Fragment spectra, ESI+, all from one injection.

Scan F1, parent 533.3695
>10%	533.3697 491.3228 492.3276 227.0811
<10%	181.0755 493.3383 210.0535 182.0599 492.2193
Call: Likely formula C32H50N2O3 ([M+Na]+, ion C32H50N2NaO3+). Class: Carboxylic acids and derivatives. This ion alone may not settle the call. Elutes at 8.0 min.
Annotated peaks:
- 533.3697 C32H50N2NaO3+ (precursor)
- 491.3228 C29H44N2NaO3+ (C3H6 lost)

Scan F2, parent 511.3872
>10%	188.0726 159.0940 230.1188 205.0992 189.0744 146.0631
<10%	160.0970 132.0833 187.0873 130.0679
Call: Likely formula C32H50N2O3 ([M+H]+, ion C32H51N2O3+). Elutes at 8.0 min.
Annotated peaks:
- 230.1188 C14H16NO2+
- 205.0992 C11H13N2O2+
- 188.0726 C11H10NO2+
- 187.0873 C11H11N2O+

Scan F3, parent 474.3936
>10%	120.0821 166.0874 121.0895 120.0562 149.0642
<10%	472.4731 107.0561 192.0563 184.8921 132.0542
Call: Likely formula C30H51NO3 ([M+H]+, ion C30H52NO3+). Elutes at 8.6 min.
Annotated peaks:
- 166.0874 C9H12NO2+
- 120.0821 C8H10N+
Candidates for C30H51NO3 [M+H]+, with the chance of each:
- propan-2-yl (2S)-2-(octadecanoylamino)-3-phenylpropanoate, CCCCCCCCCCCCCCCCCC(=O)NC(Cc1ccccc1)C(=O)OC(C)C, p=17%
- Phe-C21:0, CCCCCCCCCCCCCCCCCCCCC(=O)NC(Cc1ccccc1)C(=O)O (in silico), p=3%
- not listed, p=80%

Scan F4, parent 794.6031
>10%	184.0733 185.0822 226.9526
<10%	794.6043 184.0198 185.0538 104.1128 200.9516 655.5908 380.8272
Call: [M+H]+ of PC O-38:5, C46H84NO7P (rule-based lipid annotation). Only the total of carbons and double bonds is known. Elutes at 12.3 min.
Annotated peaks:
- 794.6043 C46H85NO7P+ (precursor)
- 185.0822 C9H13O4+
- 184.0733 C5H15NO4P+

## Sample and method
Source given for the study: animalia
Mass spectrometer: maXis
Preparation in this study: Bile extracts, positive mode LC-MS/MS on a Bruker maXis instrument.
Method: positive mode LC-MS/MS, maXis
Material: bile
Dataset: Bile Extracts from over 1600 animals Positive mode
Tags: Bile Acids, Animals, Bile Salts
